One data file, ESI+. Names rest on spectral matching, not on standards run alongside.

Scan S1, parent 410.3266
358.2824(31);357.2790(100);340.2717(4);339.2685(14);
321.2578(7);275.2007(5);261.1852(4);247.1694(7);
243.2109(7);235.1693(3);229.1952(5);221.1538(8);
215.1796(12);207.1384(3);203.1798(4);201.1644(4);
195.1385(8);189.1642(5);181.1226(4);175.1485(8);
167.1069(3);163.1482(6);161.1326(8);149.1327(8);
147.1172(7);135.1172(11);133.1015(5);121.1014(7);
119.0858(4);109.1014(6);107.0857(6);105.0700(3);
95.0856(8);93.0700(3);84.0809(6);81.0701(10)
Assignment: Composition C24H44NO4+; not identified further. Class: Steroids and steroid derivatives. Observed at 4.9 min.
Fragment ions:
81.0701 = C6H9+
95.0856 = C7H11+
107.0857 = C8H11+
109.1014 = C8H13+
121.1014 = C9H13+
133.1015 = C10H13+
135.1172 = C10H15+
147.1172 = C11H15+
149.1327 = C11H17+
161.1326 = C12H17+
163.1482 = C12H19+
175.1485 = C13H19+
181.1226 = C11H17O2+
189.1642 = C14H21+
195.1385 = C12H19O2+
201.1644 = C15H21+
203.1798 = C15H23+
215.1796 = C16H23+
221.1538 = C14H21O2+
321.2578 = C24H33+ (loss of H11NO4)
339.2685 = C24H35O+ (loss of H9NO3)
357.2790 = C24H37O2+ (loss of 2 H2O + NH3)

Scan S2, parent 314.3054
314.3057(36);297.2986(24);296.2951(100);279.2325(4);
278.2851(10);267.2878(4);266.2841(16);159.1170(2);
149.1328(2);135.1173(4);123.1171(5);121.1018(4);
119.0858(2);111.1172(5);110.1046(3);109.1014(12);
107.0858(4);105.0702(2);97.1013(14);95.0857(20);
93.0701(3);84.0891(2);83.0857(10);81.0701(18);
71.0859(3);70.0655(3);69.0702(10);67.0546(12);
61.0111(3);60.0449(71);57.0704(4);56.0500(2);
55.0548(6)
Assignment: Ion C19H40NO2+, likely [M+H]+ of C19H39NO2; structure open. Class: Organooxygen compounds. Observed at 4.9 min.
Fragment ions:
55.0548 = C4H7+
57.0704 = C4H9+
60.0449 = C2H6NO+
67.0546 = C5H7+
69.0702 = C5H9+
81.0701 = C6H9+
83.0857 = C6H11+
95.0857 = C7H11+
97.1013 = C7H13+
107.0858 = C8H11+
109.1014 = C8H13+
111.1172 = C8H15+
121.1018 = C9H13+
123.1171 = C9H15+
135.1173 = C10H15+
266.2841 = C18H36N+ (loss of CH4O2)
278.2851 = C19H36N+ (loss of 2 H2O)
296.2951 = C19H38NO+ (loss of H2O)
314.3057 = C19H40NO2+ (precursor)

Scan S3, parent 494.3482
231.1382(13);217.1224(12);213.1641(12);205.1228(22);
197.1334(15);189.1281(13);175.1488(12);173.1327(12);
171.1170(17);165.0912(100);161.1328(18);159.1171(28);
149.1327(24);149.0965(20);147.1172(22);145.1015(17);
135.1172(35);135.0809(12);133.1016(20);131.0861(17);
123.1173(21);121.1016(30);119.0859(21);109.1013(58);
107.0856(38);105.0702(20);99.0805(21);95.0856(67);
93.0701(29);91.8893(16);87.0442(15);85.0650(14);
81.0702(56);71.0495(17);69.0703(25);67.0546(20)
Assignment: Composition C28H48NO6+; not identified further. Observed at 4.8 min.
Fragment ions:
67.0546 = C5H7+
69.0703 = C5H9+
71.0495 = C4H7O+
81.0702 = C6H9+
85.0650 = C5H9O+
87.0442 = C4H7O2+
93.0701 = C7H9+
95.0856 = C7H11+
99.0805 = C6H11O+
105.0702 = C8H9+
107.0856 = C8H11+
109.1013 = C8H13+
119.0859 = C9H11+
121.1016 = C9H13+
123.1173 = C9H15+
131.0861 = C10H11+
133.1016 = C10H13+
135.0809 = C9H11O+
135.1172 = C10H15+
145.1015 = C11H13+
147.1172 = C11H15+
149.0965 = C10H13O+
149.1327 = C11H17+
159.1171 = C12H15+
161.1328 = C12H17+
165.0912 = C10H13O2+
171.1170 = C13H15+
173.1327 = C13H17+
175.1488 = C13H19+
189.1281 = C13H17O+
197.1334 = C15H17+
205.1228 = C13H17O2+
213.1641 = C16H21+
217.1224 = C14H17O2+
231.1382 = C15H19O2+

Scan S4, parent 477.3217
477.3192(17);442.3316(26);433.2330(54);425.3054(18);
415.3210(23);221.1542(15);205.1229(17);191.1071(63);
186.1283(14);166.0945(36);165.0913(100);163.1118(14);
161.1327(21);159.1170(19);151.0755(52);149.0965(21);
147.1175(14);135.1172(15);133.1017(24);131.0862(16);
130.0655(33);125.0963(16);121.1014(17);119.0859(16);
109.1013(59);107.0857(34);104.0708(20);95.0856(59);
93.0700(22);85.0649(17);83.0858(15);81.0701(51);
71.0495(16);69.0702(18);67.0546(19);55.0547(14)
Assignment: Composition C28H45O6+; not identified further. This ion alone may not settle the call. Observed at 4.7 min.
Fragment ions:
55.0547 = C4H7+
67.0546 = C5H7+
69.0702 = C5H9+
71.0495 = C4H7O+
81.0701 = C6H9+
83.0858 = C6H11+
85.0649 = C5H9O+
93.0700 = C7H9+
95.0856 = C7H11+
107.0857 = C8H11+
109.1013 = C8H13+
119.0859 = C9H11+
121.1014 = C9H13+
125.0963 = C8H13O+
131.0862 = C10H11+
133.1017 = C10H13+
135.1172 = C10H15+
147.1175 = C11H15+
149.0965 = C10H13O+
151.0755 = C9H11O2+
159.1170 = C12H15+
161.1327 = C12H17+
163.1118 = C11H15O+
165.0913 = C10H13O2+
191.1071 = C12H15O2+
205.1229 = C13H17O2+
221.1542 = C14H21O2+
415.3210 = C27H43O3+ (loss of CH2O3)
477.3192 = C28H45O6+ (precursor)

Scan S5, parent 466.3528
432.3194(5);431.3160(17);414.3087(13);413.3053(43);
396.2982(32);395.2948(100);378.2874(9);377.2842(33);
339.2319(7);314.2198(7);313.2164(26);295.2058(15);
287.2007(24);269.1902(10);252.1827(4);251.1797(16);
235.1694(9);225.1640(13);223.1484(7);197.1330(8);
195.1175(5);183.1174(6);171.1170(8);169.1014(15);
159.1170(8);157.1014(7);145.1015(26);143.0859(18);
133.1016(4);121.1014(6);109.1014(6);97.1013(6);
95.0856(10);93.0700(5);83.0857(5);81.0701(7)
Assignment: Ion C27H48NO5+, likely [M+NH4]+ of C27H44O5; structure open. Class: Steroids and steroid derivatives. Observed at 4.7 min.
Fragment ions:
81.0701 = C6H9+
83.0857 = C6H11+
93.0700 = C7H9+
95.0856 = C7H11+
97.1013 = C7H13+
109.1014 = C8H13+
121.1014 = C9H13+
133.1016 = C10H13+
143.0859 = C11H11+
145.1015 = C11H13+
157.1014 = C12H13+
159.1170 = C12H15+
169.1014 = C13H13+
171.1170 = C13H15+
183.1174 = C14H15+
195.1175 = C15H15+
197.1330 = C15H17+
223.1484 = C17H19+
225.1640 = C17H21+
235.1694 = C15H23O2+
251.1797 = C19H23+
377.2842 = C27H37O+ (loss of H11NO4)
395.2948 = C27H39O2+ (loss of H9NO3)
413.3053 = C27H41O3+ (loss of 2 H2O + NH3)
431.3160 = C27H43O4+ (loss of H2O + NH3)
Chance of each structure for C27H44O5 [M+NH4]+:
3alpha,12alpha-Dihydroxy-7-oxo-5beta-cholestan-26-oic acid, CC(CCCC(C)C1CCC2C3C(=O)CC4CC(O)CCC4(C)C3CC(O)C12C)C(=O)O 0.15
CC1(C)CCC(C(C)(O)C2CCC3(O)C4=CCC5CC(O)C(O)CC5(C)C4CCC23C)O1 0.04
something else 0.81

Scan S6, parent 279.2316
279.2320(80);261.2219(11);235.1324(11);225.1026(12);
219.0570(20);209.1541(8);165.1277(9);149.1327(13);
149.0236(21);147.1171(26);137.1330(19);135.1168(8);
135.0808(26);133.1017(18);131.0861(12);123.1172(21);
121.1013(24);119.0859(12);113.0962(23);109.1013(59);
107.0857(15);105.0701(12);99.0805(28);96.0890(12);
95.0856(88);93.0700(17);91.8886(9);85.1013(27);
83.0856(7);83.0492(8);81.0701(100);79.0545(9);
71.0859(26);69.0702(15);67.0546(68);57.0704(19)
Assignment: Composition C18H31O2+; not identified further. Class: Fatty Acyls. Observed at 4.8 min.
Fragment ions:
57.0704 = C4H9+
67.0546 = C5H7+
69.0702 = C5H9+
71.0859 = C5H11+
79.0545 = C6H7+
81.0701 = C6H9+
83.0492 = C5H7O+
83.0856 = C6H11+
85.1013 = C6H13+
93.0700 = C7H9+
95.0856 = C7H11+
99.0805 = C6H11O+
105.0701 = C8H9+
107.0857 = C8H11+
109.1013 = C8H13+
113.0962 = C7H13O+
119.0859 = C9H11+
121.1013 = C9H13+
123.1172 = C9H15+
131.0861 = C10H11+
133.1017 = C10H13+
135.0808 = C9H11O+
135.1168 = C10H15+
137.1330 = C10H17+
147.1171 = C11H15+
149.1327 = C11H17+
165.1277 = C11H17O+
209.1541 = C13H21O2+ (loss of C5H10)
261.2219 = C18H29O+ (loss of H2O)
279.2320 = C18H31O2+ (precursor)

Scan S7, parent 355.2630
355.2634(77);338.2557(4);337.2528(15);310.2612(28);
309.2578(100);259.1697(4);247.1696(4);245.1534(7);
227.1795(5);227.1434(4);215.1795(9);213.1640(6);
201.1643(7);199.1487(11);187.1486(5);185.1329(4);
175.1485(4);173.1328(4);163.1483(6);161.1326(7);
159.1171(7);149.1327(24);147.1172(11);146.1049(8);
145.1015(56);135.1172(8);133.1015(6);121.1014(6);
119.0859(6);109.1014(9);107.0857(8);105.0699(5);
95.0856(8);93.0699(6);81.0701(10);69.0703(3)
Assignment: Composition C24H35O2+; not identified further. Class: Steroids and steroid derivatives. May be an in-source fragment. Observed at 4.7 min.
Fragment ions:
81.0701 = C6H9+
93.0699 = C7H9+
95.0856 = C7H11+
105.0699 = C8H9+
107.0857 = C8H11+
109.1014 = C8H13+
119.0859 = C9H11+
121.1014 = C9H13+
133.1015 = C10H13+
135.1172 = C10H15+
145.1015 = C11H13+
147.1172 = C11H15+
149.1327 = C11H17+
159.1171 = C12H15+
161.1326 = C12H17+
163.1483 = C12H19+
185.1329 = C14H17+
187.1486 = C14H19+
199.1487 = C15H19+
201.1643 = C15H21+
213.1640 = C16H21+
215.1795 = C16H23+
227.1795 = C17H23+
245.1534 = C16H21O2+
259.1697 = C17H23O2+ (loss of C7H12)
309.2578 = C23H33+ (loss of CH2O2)
337.2528 = C24H33O+ (loss of H2O)
355.2634 = C24H35O2+ (precursor)

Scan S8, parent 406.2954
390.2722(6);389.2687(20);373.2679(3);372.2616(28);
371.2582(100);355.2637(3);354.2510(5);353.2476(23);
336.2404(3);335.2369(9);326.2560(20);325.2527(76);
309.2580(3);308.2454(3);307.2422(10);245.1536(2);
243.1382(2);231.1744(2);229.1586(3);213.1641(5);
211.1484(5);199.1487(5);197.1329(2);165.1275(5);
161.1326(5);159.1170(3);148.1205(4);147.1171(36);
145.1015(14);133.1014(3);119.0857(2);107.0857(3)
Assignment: Composition C24H40NO4+; not identified further. Class: Steroids and steroid derivatives. Observed at 4.8 min.
Fragment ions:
145.1015 = C11H13+
147.1171 = C11H15+
161.1326 = C12H17+
165.1275 = C11H17O+
199.1487 = C15H19+
211.1484 = C16H19+
213.1641 = C16H21+
307.2422 = C23H31+ (loss of CH9NO4)
325.2527 = C23H33O+ (loss of CH7NO3)
335.2369 = C24H31O+ (loss of H9NO3)
353.2476 = C24H33O2+ (loss of 2 H2O + NH3)
371.2582 = C24H35O3+ (loss of H2O + NH3)
389.2687 = C24H37O4+ (loss of NH3)

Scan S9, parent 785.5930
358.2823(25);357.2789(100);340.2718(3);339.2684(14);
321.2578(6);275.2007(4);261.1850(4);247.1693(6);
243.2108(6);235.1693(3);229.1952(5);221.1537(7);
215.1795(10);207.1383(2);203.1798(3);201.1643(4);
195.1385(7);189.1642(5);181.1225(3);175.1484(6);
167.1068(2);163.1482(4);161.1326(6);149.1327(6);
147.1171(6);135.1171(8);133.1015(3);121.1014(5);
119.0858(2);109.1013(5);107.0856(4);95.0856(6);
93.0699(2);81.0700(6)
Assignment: Composition C48H81O8+; not identified further. Class: Steroids and steroid derivatives. Observed at 4.9 min.
Fragment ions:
81.0700 = C6H9+
95.0856 = C7H11+
107.0856 = C8H11+
109.1013 = C8H13+
121.1014 = C9H13+
135.1171 = C10H15+
147.1171 = C11H15+
149.1327 = C11H17+
161.1326 = C12H17+
175.1484 = C13H19+
189.1642 = C14H21+
195.1385 = C12H19O2+
215.1795 = C16H23+
221.1537 = C14H21O2+
229.1952 = C17H25+
243.2108 = C18H27+
247.1693 = C16H23O2+
275.2007 = C18H27O2+
321.2578 = C24H33+
339.2684 = C24H35O+
357.2789 = C24H37O2+
Chance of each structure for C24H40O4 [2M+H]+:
Deoxycholic acid, CC(CCC(=O)O)C1CCC2C3CCC4CC(O)CCC4(C)C3CC(O)C12C 0.30
ChenoDeoxyCholic acid, CC(CCC(=O)O)C1CCC2C3C(O)CC4CC(O)CCC4(C)C3CCC12C 0.13
Hyodeoxycholic acid, CC(CCC(=O)O)C1CCC2C3CC(O)C4CC(O)CCC4(C)C3CCC12C 0.05
CC(CCC(=O)O)C1CCC2C3CCC4CC(O)CCC4(C)C3C(O)CC12C 0.04
1beta,3alpha-Dihydroxy-5beta-cholan-24-oic Acid, CC(CCC(=O)O)C1CCC2C3CCC4CC(O)CC(O)C4(C)C3CCC12C 0.03
something else 0.45

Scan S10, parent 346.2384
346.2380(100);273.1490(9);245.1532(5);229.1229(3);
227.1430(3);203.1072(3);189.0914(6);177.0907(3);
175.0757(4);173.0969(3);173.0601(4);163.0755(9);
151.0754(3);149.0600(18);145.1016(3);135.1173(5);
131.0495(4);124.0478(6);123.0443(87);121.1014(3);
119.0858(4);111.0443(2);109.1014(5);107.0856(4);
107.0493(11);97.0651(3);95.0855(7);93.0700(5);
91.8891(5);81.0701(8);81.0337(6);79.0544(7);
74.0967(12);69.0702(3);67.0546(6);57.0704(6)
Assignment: Ion C21H32NO3+, likely [M+H]+ of C21H31NO3; structure open. Class: Phenols. Observed at 4.9 min.
Fragment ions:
57.0704 = C4H9+
67.0546 = C5H7+
74.0967 = C4H12N+
79.0544 = C6H7+
81.0337 = C5H5O+
81.0701 = C6H9+
93.0700 = C7H9+
95.0855 = C7H11+
107.0493 = C7H7O+
107.0856 = C8H11+
109.1014 = C8H13+
119.0858 = C9H11+
123.0443 = C7H7O2+
131.0495 = C9H7O+
135.1173 = C10H15+
149.0600 = C9H9O2+
163.0755 = C10H11O2+
173.0601 = C11H9O2+
175.0757 = C11H11O2+
189.0914 = C12H13O2+
245.1532 = C16H21O2+
273.1490 = C17H21O3+ (loss of C4H11N)
346.2380 = C21H32NO3+ (precursor)
Chance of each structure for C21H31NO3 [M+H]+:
CC(C)CNC(=O)C=CC=CCCCCCCc1ccc(O)c(O)c1 (in silico) 0.21
something else 0.79

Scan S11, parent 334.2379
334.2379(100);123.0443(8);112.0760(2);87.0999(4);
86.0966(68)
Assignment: Ion C20H32NO3+, likely [M+H]+ of C20H31NO3; structure open. Class: Piperidines. Observed at 4.7 min.
Fragment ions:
86.0966 = C5H12N+
123.0443 = C7H7O2+
334.2379 = C20H32NO3+ (precursor)
Chance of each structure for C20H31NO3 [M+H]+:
O=C(CCCCCCCCc1ccc(O)c(O)c1)N1CCCCC1 (in silico) 0.22
something else 0.78

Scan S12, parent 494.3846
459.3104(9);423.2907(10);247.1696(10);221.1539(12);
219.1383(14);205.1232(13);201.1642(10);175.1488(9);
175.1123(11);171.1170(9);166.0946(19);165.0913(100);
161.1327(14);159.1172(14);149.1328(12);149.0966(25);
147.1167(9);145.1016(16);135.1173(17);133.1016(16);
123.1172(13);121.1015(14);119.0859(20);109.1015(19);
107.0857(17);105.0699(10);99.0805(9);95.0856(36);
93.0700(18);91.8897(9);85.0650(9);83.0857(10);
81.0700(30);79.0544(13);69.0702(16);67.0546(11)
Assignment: Composition C29H52NO5+; not identified further. Class: Prenol lipids. Observed at 4.7 min.
Fragment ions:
67.0546 = C5H7+
69.0702 = C5H9+
79.0544 = C6H7+
81.0700 = C6H9+
83.0857 = C6H11+
85.0650 = C5H9O+
93.0700 = C7H9+
95.0856 = C7H11+
99.0805 = C6H11O+
105.0699 = C8H9+
107.0857 = C8H11+
109.1015 = C8H13+
119.0859 = C9H11+
121.1015 = C9H13+
123.1172 = C9H15+
133.1016 = C10H13+
135.1173 = C10H15+
145.1016 = C11H13+
147.1167 = C11H15+
149.0966 = C10H13O+
149.1328 = C11H17+
159.1172 = C12H15+
161.1327 = C12H17+
165.0913 = C10H13O2+
171.1170 = C13H15+
175.1123 = C12H15O+
175.1488 = C13H19+
201.1642 = C15H21+
205.1232 = C13H17O2+
219.1383 = C14H19O2+
221.1539 = C14H21O2+
247.1696 = C16H23O2+

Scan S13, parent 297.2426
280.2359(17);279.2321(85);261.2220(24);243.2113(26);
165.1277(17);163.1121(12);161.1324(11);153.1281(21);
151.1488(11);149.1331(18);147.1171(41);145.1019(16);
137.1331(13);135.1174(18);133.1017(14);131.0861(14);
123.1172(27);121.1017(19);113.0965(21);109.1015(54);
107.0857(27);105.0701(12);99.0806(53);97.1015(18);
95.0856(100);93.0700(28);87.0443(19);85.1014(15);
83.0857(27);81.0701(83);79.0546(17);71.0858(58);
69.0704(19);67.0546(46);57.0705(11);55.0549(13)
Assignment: Composition C18H33O3+; not identified further. Observed at 4.8 min.
Fragment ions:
55.0549 = C4H7+
57.0705 = C4H9+
67.0546 = C5H7+
69.0704 = C5H9+
71.0858 = C5H11+
79.0546 = C6H7+
81.0701 = C6H9+
83.0857 = C6H11+
85.1014 = C6H13+
87.0443 = C4H7O2+
93.0700 = C7H9+
95.0856 = C7H11+
97.1015 = C7H13+
99.0806 = C6H11O+
105.0701 = C8H9+
107.0857 = C8H11+
109.1015 = C8H13+
113.0965 = C7H13O+
121.1017 = C9H13+
123.1172 = C9H15+
131.0861 = C10H11+
133.1017 = C10H13+
135.1174 = C10H15+
137.1331 = C10H17+
145.1019 = C11H13+
147.1171 = C11H15+
149.1331 = C11H17+
151.1488 = C11H19+
153.1281 = C10H17O+
161.1324 = C12H17+
163.1121 = C11H15O+
165.1277 = C11H17O+
243.2113 = C18H27+ (loss of 3 H2O)
261.2220 = C18H29O+ (loss of 2 H2O)
279.2321 = C18H31O2+ (loss of H2O)

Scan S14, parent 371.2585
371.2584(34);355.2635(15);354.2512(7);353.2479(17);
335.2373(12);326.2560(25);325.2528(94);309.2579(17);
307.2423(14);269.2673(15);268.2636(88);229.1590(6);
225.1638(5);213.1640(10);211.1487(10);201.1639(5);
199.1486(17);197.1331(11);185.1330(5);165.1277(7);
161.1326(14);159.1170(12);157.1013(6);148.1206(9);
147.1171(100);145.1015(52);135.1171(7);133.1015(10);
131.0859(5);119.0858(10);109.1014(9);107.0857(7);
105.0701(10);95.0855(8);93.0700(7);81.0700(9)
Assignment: Composition C24H35O3+; not identified further. Class: Steroids and steroid derivatives. Observed at 4.7 min.
Fragment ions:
81.0700 = C6H9+
93.0700 = C7H9+
95.0855 = C7H11+
105.0701 = C8H9+
107.0857 = C8H11+
109.1014 = C8H13+
119.0858 = C9H11+
131.0859 = C10H11+
133.1015 = C10H13+
135.1171 = C10H15+
145.1015 = C11H13+
147.1171 = C11H15+
157.1013 = C12H13+
159.1170 = C12H15+
161.1326 = C12H17+
165.1277 = C11H17O+
185.1330 = C14H17+
197.1331 = C15H17+
199.1486 = C15H19+
201.1639 = C15H21+
211.1487 = C16H19+
213.1640 = C16H21+
225.1638 = C17H21+
229.1590 = C16H21O+
307.2423 = C23H31+ (loss of CH2O2 + H2O)
309.2579 = C23H33+ (loss of CH2O3)
325.2528 = C23H33O+ (loss of CH2O2)
335.2373 = C24H31O+ (loss of 2 H2O)
353.2479 = C24H33O2+ (loss of H2O)
371.2584 = C24H35O3+ (precursor)
Chance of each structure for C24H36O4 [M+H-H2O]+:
3,12-Diketocholanic acid, CC(CCC(=O)O)C1CCC2C3CCC4CC(=O)CCC4(C)C3CC(=O)C12C 0.42
something else 0.58

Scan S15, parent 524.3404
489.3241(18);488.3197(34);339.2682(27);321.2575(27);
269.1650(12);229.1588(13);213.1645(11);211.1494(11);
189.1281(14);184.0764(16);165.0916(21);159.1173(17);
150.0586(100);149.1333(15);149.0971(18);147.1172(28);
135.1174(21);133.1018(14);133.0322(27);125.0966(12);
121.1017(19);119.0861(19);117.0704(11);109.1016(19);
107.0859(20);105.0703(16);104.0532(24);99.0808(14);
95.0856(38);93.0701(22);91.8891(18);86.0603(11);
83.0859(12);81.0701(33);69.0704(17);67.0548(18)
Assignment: Ion C29H50NO5S+, likely [M+H]+ of C29H49NO5S; structure open. Observed at 4.9 min.
Fragment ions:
67.0548 = C5H7+
69.0704 = C5H9+
81.0701 = C6H9+
83.0859 = C6H11+
86.0603 = C4H8NO+
93.0701 = C7H9+
95.0856 = C7H11+
99.0808 = C6H11O+
104.0532 = C4H10NS+
105.0703 = C8H9+
107.0859 = C8H11+
109.1016 = C8H13+
117.0704 = C9H9+
119.0861 = C9H11+
121.1017 = C9H13+
125.0966 = C8H13O+
133.0322 = C5H9O2S+
133.1018 = C10H13+
135.1174 = C10H15+
147.1172 = C11H15+
149.0971 = C10H13O+
149.1333 = C11H17+
150.0586 = C5H12NO2S+
159.1173 = C12H15+
165.0916 = C10H13O2+
184.0764 = C12H10NO+
189.1281 = C13H17O+
211.1494 = C16H19+
213.1645 = C16H21+
229.1588 = C16H21O+
339.2682 = C24H35O+
488.3197 = C29H46NO3S+ (loss of 2 H2O)
Chance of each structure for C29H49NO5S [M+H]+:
Met-DCA, CSCCC(NC(=O)CCC(C)C1CCC2C3CCC4CC(O)CCC4(C)C3CC(O)C12C)C(=O)O 0.22
something else 0.78

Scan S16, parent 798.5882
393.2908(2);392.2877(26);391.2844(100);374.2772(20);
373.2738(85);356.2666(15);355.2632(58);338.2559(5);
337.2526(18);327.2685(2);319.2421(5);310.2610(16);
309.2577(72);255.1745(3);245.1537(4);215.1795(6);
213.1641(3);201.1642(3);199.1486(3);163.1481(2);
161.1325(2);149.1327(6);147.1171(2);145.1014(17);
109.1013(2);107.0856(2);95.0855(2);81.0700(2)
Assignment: Composition C48H80NO8+; not identified further. This ion alone may not settle the call. Observed at 4.7 min.
Fragment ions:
145.1014 = C11H13+
149.1327 = C11H17+
215.1795 = C16H23+
309.2577 = C23H33+
319.2421 = C24H31+
337.2526 = C24H33O+
355.2632 = C24H35O2+
373.2738 = C24H37O3+
391.2844 = C24H39O4+

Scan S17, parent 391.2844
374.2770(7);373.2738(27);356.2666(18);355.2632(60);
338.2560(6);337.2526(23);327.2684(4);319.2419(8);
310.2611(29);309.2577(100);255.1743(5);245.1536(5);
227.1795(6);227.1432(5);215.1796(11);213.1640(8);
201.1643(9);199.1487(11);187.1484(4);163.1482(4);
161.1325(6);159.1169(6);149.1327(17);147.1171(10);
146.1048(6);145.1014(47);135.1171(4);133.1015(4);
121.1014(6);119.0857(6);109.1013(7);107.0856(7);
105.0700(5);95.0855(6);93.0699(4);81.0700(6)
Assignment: C24H38O4, seen as [M+H]+. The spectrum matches 12-Ketolithocholic acid, CC(CCC(=O)O)C1CCC2C3CCC4CC(O)CCC4(C)C3CC(=O)C12C (MSI level 2). Possibly an in-source product of S16. Observed at 4.7 min.
Fragment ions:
81.0700 = C6H9+
93.0699 = C7H9+
95.0855 = C7H11+
105.0700 = C8H9+
107.0856 = C8H11+
109.1013 = C8H13+
119.0857 = C9H11+
121.1014 = C9H13+
133.1015 = C10H13+
135.1171 = C10H15+
145.1014 = C11H13+
147.1171 = C11H15+
149.1327 = C11H17+
159.1169 = C12H15+
161.1325 = C12H17+
163.1482 = C12H19+
187.1484 = C14H19+
199.1487 = C15H19+
201.1643 = C15H21+
213.1640 = C16H21+
215.1796 = C16H23+
227.1795 = C17H23+
245.1536 = C16H21O2+
309.2577 = C23H33+ (loss of CH6O4)
319.2419 = C24H31+ (loss of H8O4)
327.2684 = C23H35O+ (loss of CH2O2 + H2O)
337.2526 = C24H33O+ (loss of 3 H2O)
355.2632 = C24H35O2+ (loss of 2 H2O)
373.2738 = C24H37O3+ (loss of H2O)

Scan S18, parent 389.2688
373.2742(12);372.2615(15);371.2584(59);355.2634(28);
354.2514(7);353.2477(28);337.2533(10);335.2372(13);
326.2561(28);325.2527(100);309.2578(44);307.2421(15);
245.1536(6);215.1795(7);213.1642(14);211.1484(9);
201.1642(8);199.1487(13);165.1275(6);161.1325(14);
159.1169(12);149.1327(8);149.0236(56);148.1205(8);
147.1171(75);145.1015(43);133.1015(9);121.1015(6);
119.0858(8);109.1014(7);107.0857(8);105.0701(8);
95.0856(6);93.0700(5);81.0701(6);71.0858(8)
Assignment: Composition C24H37O4+; not identified further. Class: Steroids and steroid derivatives. Observed at 4.8 min.
Fragment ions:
71.0858 = C5H11+
81.0701 = C6H9+
93.0700 = C7H9+
95.0856 = C7H11+
105.0701 = C8H9+
107.0857 = C8H11+
109.1014 = C8H13+
119.0858 = C9H11+
121.1015 = C9H13+
133.1015 = C10H13+
145.1015 = C11H13+
147.1171 = C11H15+
149.0236 = C8H5O3+
149.1327 = C11H17+
159.1169 = C12H15+
161.1325 = C12H17+
165.1275 = C11H17O+
199.1487 = C15H19+
201.1642 = C15H21+
211.1484 = C16H19+
213.1642 = C16H21+
215.1795 = C16H23+
245.1536 = C16H21O2+
307.2421 = C23H31+ (loss of CH6O4)
309.2578 = C23H33+ (loss of CH4O4)
325.2527 = C23H33O+ (loss of CH2O2 + H2O)
335.2372 = C24H31O+ (loss of 3 H2O)
353.2477 = C24H33O2+ (loss of 2 H2O)
371.2584 = C24H35O3+ (loss of H2O)

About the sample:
Source: Homo sapiens
Mass spectrometer: Q Exactive
Preparation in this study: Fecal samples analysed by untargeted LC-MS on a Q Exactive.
Material: feces
Clinical group: inflammatory bowel disease
Title: IBD Stool Samples Metabolomics
Keywords: metabolomics, LCMS, Untargeted Metabolomics, Stool
